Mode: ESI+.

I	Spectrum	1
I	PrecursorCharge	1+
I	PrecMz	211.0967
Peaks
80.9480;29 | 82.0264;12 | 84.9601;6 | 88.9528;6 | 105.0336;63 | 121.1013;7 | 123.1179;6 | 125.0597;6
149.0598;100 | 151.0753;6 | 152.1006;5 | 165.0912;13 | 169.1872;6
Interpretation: Ion C11H15O4+, likely [M+H]+ of C11H14O4; structure open. Class: Benzene and substituted derivatives. Confidence 0.96. Observed at 7 s.
Peaks: m/z 105.0336 C7H5O+; m/z 121.1013 C9H13+; m/z 125.0597 C7H9O2+; m/z 149.0598 C9H9O2+; m/z 151.0753 C9H11O2+; m/z 165.0912 C10H13O2+
Ranked candidates for C11H14O4 [M+H]+: 0.59 2-(2-Hydroxyethoxy)ethyl benzoate, O=C(OCCOCCO)c1ccccc1; 0.41 none of these

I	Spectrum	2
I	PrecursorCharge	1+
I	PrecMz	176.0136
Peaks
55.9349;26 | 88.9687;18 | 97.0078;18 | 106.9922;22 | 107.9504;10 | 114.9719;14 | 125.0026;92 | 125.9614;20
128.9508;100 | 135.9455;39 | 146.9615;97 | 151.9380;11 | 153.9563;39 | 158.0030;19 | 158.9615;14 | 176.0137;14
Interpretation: No confident match or formula. Observed at 11 s.

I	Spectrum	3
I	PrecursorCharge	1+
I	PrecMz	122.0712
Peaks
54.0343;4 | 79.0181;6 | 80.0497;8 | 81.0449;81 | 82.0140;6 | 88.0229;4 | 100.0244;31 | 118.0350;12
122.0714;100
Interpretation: Ion formula C6H8N3+; adduct and structure open. Confidence 1.00. Observed at 15 s.
Peaks: m/z 54.0343 C3H4N+; m/z 80.0497 C5H6N+; m/z 81.0449 C4H5N2+; m/z 122.0714 C6H8N3+ precursor

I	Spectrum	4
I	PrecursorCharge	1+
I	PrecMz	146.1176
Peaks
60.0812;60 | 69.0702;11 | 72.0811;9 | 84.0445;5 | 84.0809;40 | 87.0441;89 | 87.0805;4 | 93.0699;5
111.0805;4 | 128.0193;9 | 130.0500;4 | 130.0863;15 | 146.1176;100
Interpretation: Ion formula C7H16NO2+; adduct and structure open. Confidence 1.00. Observed at 15 s.
Peaks: m/z 60.0812 C3H10N+; m/z 69.0702 C5H9+; m/z 72.0811 C4H10N+; m/z 84.0445 C4H6NO+; m/z 84.0809 C5H10N+; m/z 87.0441 C4H7O2+; m/z 87.0805 C5H11O+; m/z 93.0699 C7H9+; m/z 111.0805 C7H11O+; m/z 130.0863 C6H12NO2+; m/z 146.1176 C7H16NO2+ precursor

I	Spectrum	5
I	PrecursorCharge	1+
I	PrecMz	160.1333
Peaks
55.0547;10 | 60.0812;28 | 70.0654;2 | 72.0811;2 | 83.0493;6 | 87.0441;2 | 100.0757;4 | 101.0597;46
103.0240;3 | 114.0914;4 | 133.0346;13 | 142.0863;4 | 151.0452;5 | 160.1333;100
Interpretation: Ion formula C8H18NO2+; adduct and structure open. Confidence 1.00. Observed at 16 s.
Peaks: m/z 55.0547 C4H7+; m/z 60.0812 C3H10N+; m/z 70.0654 C4H8N+; m/z 72.0811 C4H10N+; m/z 83.0493 C5H7O+; m/z 87.0441 C4H7O2+; m/z 100.0757 C5H10NO+; m/z 101.0597 C5H9O2+; m/z 114.0914 C6H12NO+; m/z 160.1333 C8H18NO2+ precursor

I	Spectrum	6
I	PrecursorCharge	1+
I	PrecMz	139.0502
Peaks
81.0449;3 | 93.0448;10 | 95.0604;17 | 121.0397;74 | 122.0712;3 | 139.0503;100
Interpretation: C6H6N2O2, seen as [M+H]+. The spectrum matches Urocanic acid, O=C(O)C=Cc1c[nH]cn1 (MSI level 2). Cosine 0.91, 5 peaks. Observed at 17 s.
Peaks: m/z 93.0448 C5H5N2+; m/z 95.0604 C5H7N2+; m/z 121.0397 C6H5N2O+; m/z 139.0503 C6H7N2O2+ precursor

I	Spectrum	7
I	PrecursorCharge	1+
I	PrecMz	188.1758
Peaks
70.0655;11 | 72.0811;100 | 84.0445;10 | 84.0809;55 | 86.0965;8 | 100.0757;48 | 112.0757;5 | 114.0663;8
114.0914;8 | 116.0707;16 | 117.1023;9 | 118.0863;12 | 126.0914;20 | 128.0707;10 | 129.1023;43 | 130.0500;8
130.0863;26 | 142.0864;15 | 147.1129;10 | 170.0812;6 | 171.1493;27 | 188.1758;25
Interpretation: Putatively N1-Acetylspermidine (C9H21N3O, [M+H]+): CC(=O)NCCCNCCCCN. Observed at 18 s.
Peaks: m/z 70.0655 C4H8N+; m/z 72.0811 C4H10N+ (piece *CCCCN); m/z 84.0445 C4H6NO+; m/z 84.0809 C5H10N+; m/z 86.0965 C5H12N+; m/z 100.0757 C5H10NO+ (piece *CCCNC(C)=O); m/z 114.0914 C6H12NO+; m/z 117.1023 C5H13N2O+ (piece *NCCCNC(C)=O); m/z 129.1023 C6H13N2O+ (piece *CNCCCNC(C)=O); m/z 171.1493 C9H19N2O+; m/z 188.1758 C9H22N3O+ precursor

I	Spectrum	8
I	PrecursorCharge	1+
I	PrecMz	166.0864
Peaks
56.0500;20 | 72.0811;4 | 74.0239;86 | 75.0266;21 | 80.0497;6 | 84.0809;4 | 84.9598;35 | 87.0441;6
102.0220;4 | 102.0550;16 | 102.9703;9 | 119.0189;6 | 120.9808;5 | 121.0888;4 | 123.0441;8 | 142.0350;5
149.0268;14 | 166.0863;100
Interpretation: Ion formula C9H12NO2+; adduct and structure open. Confidence 0.96. Observed at 18 s.
Peaks: m/z 56.0500 C3H6N+; m/z 74.0239 C2H4NO2+; m/z 80.0497 C5H6N+; m/z 84.0809 C5H10N+; m/z 87.0441 C4H7O2+; m/z 102.0550 C4H8NO2+; m/z 123.0441 C7H7O2+; m/z 166.0863 C9H12NO2+ precursor

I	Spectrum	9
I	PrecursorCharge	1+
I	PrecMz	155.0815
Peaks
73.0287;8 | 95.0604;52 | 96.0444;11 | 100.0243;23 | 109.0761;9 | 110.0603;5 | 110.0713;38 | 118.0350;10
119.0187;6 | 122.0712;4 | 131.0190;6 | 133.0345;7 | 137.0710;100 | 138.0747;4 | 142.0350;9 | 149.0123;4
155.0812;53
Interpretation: Ion C7H11N2O2+, likely [M+H]+ of C7H10N2O2; structure open. Confidence 0.93. Observed at 18 s.
Peaks: m/z 73.0287 C3H5O2+; m/z 95.0604 C5H7N2+; m/z 96.0444 C5H6NO+; m/z 109.0761 C6H9N2+; m/z 110.0603 C6H8NO+; m/z 137.0710 C7H9N2O+; m/z 155.0812 C7H11N2O2+ precursor
Ranked candidates for C7H10N2O2 [M+H]+: 0.10 3-(1-methylimidazol-4-yl)propanoic acid, Cn1cnc(CCC(=O)O)c1; 0.90 none of these

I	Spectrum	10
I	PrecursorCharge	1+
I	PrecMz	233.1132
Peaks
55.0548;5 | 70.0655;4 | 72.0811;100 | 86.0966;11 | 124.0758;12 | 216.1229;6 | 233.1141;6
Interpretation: Ion formula C9H17N2O5+; adduct and structure open. Another ion of the same compound would help confirm this. Confidence 0.91. Observed at 19 s.
Peaks: m/z 55.0548 C4H7+; m/z 70.0655 C4H8N+; m/z 72.0811 C4H10N+; m/z 86.0966 C5H12N+; m/z 124.0758 C7H10NO+; m/z 233.1141 C9H17N2O5+ precursor

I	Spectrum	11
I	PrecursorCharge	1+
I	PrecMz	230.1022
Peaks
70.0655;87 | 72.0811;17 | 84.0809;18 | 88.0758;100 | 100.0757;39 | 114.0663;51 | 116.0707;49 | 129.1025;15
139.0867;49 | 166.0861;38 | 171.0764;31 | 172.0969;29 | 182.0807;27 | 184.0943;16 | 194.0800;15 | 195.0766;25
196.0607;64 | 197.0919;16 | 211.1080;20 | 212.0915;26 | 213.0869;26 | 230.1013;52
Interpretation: Ion formula C10H16NO5+; adduct and structure open. Confidence 0.91. Observed at 19 s.
Peaks: m/z 70.0655 C4H8N+; m/z 72.0811 C4H10N+; m/z 84.0809 C5H10N+; m/z 88.0758 C4H10NO+; m/z 100.0757 C5H10NO+; m/z 116.0707 C5H10NO2+; m/z 166.0861 C9H12NO2+; m/z 172.0969 C8H14NO3+; m/z 182.0807 C9H12NO3+; m/z 196.0607 C9H10NO4+; m/z 212.0915 C10H14NO4+; m/z 230.1013 C10H16NO5+ precursor

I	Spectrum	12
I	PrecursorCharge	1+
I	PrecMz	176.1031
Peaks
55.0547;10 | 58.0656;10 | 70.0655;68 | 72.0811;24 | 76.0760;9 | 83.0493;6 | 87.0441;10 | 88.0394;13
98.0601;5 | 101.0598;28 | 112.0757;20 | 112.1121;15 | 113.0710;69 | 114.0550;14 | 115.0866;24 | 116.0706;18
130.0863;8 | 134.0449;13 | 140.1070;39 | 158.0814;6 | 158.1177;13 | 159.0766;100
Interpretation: Tentative: Citrulline (C6H13N3O3, [M+H]+), C(=O)(O)C(N)CCCNC(N)=O, or a close isomer. Compound class: Organic acids and derivatives > Carboxylic acids and derivatives. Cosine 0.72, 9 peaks. Observed at 19 s.
Peaks: m/z 70.0655 C4H8N+; m/z 113.0710 C5H9N2O+; m/z 114.0550 C5H8NO2+; m/z 115.0866 C5H11N2O+; m/z 116.0706 C5H10NO2+; m/z 159.0766 C6H11N2O3+

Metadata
Organism: Homo sapiens
Acquired on: Q Exactive
Sample metadata: dose: 20 mg feces; material: feces; method: C18 RP-UHPLC Q Exactive positive
Project: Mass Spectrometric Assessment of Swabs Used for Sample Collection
Keywords: Swab, metabolomics, GNPS, feces
Accession: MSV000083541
